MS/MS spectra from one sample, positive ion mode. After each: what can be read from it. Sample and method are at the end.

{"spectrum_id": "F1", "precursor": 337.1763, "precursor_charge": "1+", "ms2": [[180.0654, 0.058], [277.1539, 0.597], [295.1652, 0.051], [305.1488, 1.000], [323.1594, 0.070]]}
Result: Best ion formula, uncertain: C17H25N2O5+. RT = 382 s.
Peak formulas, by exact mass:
- 323.1594 = C16H23N2O5+ loss of CH2
- 305.1488 = C16H21N2O4+ loss of CH4O
- 277.1539 = C15H21N2O3+ loss of C2H4O2
- 180.0654 = C9H10NO3+

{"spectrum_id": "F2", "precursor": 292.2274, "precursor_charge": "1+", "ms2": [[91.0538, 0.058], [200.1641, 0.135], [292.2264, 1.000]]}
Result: Likely formula C18H29NO2 ([M+H]+, ion C18H30NO2+). RT = 378 s.
Peak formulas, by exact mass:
- 292.2264 = C18H30NO2+ precursor
- 200.1641 = C11H22NO2+ loss of C7H8
- 91.0538 = C7H7+

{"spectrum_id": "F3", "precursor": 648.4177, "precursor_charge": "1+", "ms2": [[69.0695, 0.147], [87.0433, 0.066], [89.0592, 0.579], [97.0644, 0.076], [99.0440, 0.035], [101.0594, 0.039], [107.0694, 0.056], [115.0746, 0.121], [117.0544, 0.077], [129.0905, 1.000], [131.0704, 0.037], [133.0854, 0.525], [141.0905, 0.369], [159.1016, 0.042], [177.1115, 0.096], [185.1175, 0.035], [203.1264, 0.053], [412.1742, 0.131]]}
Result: Likely formula C29H58O14 ([M+NH4]+, ion C29H62NO14+). RT = 362 s.
Peak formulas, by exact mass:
- 203.1264 = C10H19O4+
- 177.1115 = C8H17O4+
- 159.1016 = C8H15O3+
- 141.0905 = C8H13O2+
- 133.0854 = C6H13O3+
- 129.0905 = C7H13O2+
- 117.0544 = C5H9O3+
- 115.0746 = C6H11O2+
- 107.0694 = C4H11O3+
- 97.0644 = C6H9O+
- 89.0592 = C4H9O2+
- 87.0433 = C4H7O2+
- 69.0695 = C5H9+
Possible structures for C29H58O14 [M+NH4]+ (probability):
- CCC(C)C(=O)OCCOCCOCCOCCOCCOCCOCCOCCOCCOCCOCCOCCO 0.18
- CC(C)CC(=O)OCCOCCOCCOCCOCCOCCOCCOCCOCCOCCOCCOCCO (in silico) 0.06
- CCCCC(=O)OCCOCCOCCOCCOCCOCCOCCOCCOCCOCCOCCOCCO (in silico) 0.05
- not listed 0.71

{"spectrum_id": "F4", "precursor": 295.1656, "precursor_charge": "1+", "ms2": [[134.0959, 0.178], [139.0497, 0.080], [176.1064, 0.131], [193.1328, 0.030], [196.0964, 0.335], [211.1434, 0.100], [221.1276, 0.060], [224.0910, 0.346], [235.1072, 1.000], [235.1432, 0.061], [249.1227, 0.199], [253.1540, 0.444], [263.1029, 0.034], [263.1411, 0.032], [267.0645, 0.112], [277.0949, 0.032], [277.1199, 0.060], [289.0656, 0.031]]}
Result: Ion formula C15H23N2O4+; adduct and structure open. RT = 336 s.
Peak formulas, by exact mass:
- 253.1540 = C13H21N2O3+ loss of C2H2O
- 249.1227 = C13H17N2O3+ loss of C2H6O
- 235.1432 = C13H19N2O2+ loss of C2H4O2
- 235.1072 = C12H15N2O3+ loss of C3H8O
- 224.0910 = C11H14NO4+ loss of C4H9N
- 221.1276 = C12H17N2O2+ loss of C3H6O2
- 211.1434 = C11H19N2O2+ loss of C4H4O2
- 196.0964 = C10H14NO3+ loss of C5H9NO
- 176.1064 = C11H14NO+
- 139.0497 = C6H7N2O2+
- 134.0959 = C9H12N+

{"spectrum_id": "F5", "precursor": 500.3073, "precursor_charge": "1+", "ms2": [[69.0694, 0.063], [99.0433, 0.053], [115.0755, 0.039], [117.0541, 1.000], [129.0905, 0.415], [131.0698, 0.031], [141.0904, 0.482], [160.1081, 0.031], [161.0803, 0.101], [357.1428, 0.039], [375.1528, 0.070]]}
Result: Likely formula C22H42O11 ([M+NH4]+, ion C22H46NO11+). RT = 392 s.
Peak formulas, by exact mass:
- 161.0803 = C7H13O4+
- 141.0904 = C8H13O2+
- 129.0905 = C7H13O2+
- 117.0541 = C5H9O3+
- 99.0433 = C5H7O2+
- 69.0694 = C5H9+

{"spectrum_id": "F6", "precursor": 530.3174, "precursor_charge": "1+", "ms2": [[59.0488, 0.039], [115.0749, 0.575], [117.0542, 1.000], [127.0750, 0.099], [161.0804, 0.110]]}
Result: Likely formula C23H44O12 ([M+NH4]+, ion C23H48NO12+). Class: Carboxylic acids and derivatives. RT = 365 s.
Peak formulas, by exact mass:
- 161.0804 = C7H13O4+
- 127.0750 = C7H11O2+
- 117.0542 = C5H9O3+
- 115.0749 = C6H11O2+
Possible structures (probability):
- C=COCCOCCOCCOCCOCCOCCOCCOCCOCCOCC(=O)OC as [M+NH4]+ 0.39
- COC(=O)COCCOCCOCCOCCOCCOCCOCCOCCOCCOCCN as [M+H]+ 0.03
- COC(=O)COCCOCCOCCOCCOCCOCCOCCOCC(=O)OC(C)(C)C as [M+NH4]+ 0.03
- not listed 0.55

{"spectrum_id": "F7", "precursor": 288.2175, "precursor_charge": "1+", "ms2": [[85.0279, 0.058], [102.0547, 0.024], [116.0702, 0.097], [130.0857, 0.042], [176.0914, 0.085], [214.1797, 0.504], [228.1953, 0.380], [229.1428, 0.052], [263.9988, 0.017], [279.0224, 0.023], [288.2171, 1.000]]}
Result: Ion formula C15H30NO4+; adduct and structure open. Class: Carboxylic acids and derivatives. RT = 349 s.
Peak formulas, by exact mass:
- 288.2171 = C15H30NO4+ precursor
- 229.1428 = C12H21O4+ loss of C3H9N
- 228.1953 = C13H26NO2+ loss of C2H4O2
- 214.1797 = C12H24NO2+ loss of C3H6O2
- 176.0914 = C7H14NO4+
- 130.0857 = C6H12NO2+
- 116.0702 = C5H10NO2+
- 102.0547 = C4H8NO2+
- 85.0279 = C4H5O2+

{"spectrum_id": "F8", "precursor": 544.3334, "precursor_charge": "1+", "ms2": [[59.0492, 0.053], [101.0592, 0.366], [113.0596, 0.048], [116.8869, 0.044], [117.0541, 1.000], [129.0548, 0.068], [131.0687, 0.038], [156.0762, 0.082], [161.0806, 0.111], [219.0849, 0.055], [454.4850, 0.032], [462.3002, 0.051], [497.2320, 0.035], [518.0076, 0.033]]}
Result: Likely formula C24H46O12 ([M+NH4]+, ion C24H50NO12+). Class: Carboxylic acids and derivatives. RT = 339 s.
Peak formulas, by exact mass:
- 219.0849 = C9H15O6+
- 161.0806 = C7H13O4+
- 129.0548 = C6H9O3+
- 117.0541 = C5H9O3+
- 113.0596 = C6H9O2+
- 101.0592 = C5H9O2+
- 59.0492 = C3H7O+
Possible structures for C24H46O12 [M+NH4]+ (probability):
- COC(=O)COCCOCCOCCOCCOCCOCCOCCOCCC(=O)OC(C)(C)C 0.14
- COC(=O)CCOCCOCCOCCOCCOCCOCCOCCOCC(=O)OC(C)(C)C 0.09
- COC(=O)COCCOCCOCCOCCOCCOCCOCCOCCOC1CCCCO1 0.04
- CCOC(=O)CCOCCOCCOCCOCCOCCOCCOCCOCCC(=O)OCC 0.03
- not listed 0.70

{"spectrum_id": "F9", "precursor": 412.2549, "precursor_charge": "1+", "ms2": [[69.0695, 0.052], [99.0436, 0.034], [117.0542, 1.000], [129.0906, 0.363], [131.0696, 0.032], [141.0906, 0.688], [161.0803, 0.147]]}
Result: Likely formula C18H34O9 ([M+NH4]+, ion C18H38NO9+). RT = 381 s.
Peak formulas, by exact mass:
- 161.0803 = C7H13O4+
- 141.0906 = C8H13O2+
- 129.0906 = C7H13O2+
- 117.0542 = C5H9O3+
- 69.0695 = C5H9+

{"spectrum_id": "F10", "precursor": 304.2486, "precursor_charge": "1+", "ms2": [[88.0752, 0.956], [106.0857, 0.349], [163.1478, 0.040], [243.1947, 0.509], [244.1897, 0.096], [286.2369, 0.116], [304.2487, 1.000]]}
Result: Likely formula C16H33NO4 ([M+H]+, ion C16H34NO4+). RT = 340 s.
Peak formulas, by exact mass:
- 304.2487 = C16H34NO4+ precursor
- 286.2369 = C16H32NO3+ loss of H2O
- 244.1897 = C13H26NO3+ loss of C3H8O
- 243.1947 = C14H27O3+ loss of C2H7NO
- 163.1478 = C12H19+
- 106.0857 = C4H12NO2+
- 88.0752 = C4H10NO+
Possible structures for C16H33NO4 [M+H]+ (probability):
- O=C(CCCCCCCCCCCO)OCCNCCO (in silico) 0.06
- O=C(CCCCCCCCCCCO)N(CCO)CCO (in silico) 0.06
- not listed 0.88

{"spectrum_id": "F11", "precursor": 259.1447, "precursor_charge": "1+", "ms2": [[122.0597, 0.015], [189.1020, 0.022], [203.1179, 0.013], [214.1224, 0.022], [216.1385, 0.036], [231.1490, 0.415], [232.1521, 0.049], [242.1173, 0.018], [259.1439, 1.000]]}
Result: Ion formula C15H19N2O2+; adduct and structure open. RT = 390 s.
Peak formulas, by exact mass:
- 259.1439 = C15H19N2O2+ precursor
- 242.1173 = C15H16NO2+ loss of NH3
- 231.1490 = C14H19N2O+ loss of CO
- 214.1224 = C14H16NO+ loss of CH3NO
- 189.1020 = C11H13N2O+ loss of C4H6O

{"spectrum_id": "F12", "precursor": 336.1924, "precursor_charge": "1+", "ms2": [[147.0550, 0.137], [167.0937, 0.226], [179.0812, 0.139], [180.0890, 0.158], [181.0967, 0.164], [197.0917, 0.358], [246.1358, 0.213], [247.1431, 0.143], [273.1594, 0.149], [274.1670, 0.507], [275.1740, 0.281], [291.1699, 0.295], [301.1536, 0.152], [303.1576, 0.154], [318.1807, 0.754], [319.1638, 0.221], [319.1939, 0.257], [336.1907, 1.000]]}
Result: Likely formula C17H25N3O4 ([M+H]+, ion C17H26N3O4+). RT = 346 s.
Peak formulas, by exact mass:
- 336.1907 = C17H26N3O4+ precursor
- 319.1638 = C17H23N2O4+ loss of NH3
- 318.1807 = C17H24N3O3+ loss of H2O
- 301.1536 = C17H21N2O3+ loss of H2O + NH3
- 291.1699 = C16H23N2O3+ loss of CH3NO
- 275.1740 = C16H23N2O2+ loss of CH3NO2
- 274.1670 = C16H22N2O2+•
- 273.1594 = C16H21N2O2+ loss of CH5NO2
- 247.1431 = C14H19N2O2+ loss of C3H7NO2
- 246.1358 = C14H18N2O2+•
- 197.0917 = C9H13N2O3+
- 181.0967 = C9H13N2O2+
- 180.0890 = C9H12N2O2+•
- 179.0812 = C9H11N2O2+
- 167.0937 = C9H13NO2+•
- 147.0550 = C8H7N2O+

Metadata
Source given for the study: environmental samples
Instrument: LTQ Orbitrap Elite
Preparation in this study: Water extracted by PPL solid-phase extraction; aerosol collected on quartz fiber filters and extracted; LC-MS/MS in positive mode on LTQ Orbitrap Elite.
Material: seawater or river water
Extract: PPL solid-phase extraction
Setting: river water (Tijuana River)
Latitude and longitude as deposited: 32.55 N, 117.08 W
Site: Tijuana River
Method: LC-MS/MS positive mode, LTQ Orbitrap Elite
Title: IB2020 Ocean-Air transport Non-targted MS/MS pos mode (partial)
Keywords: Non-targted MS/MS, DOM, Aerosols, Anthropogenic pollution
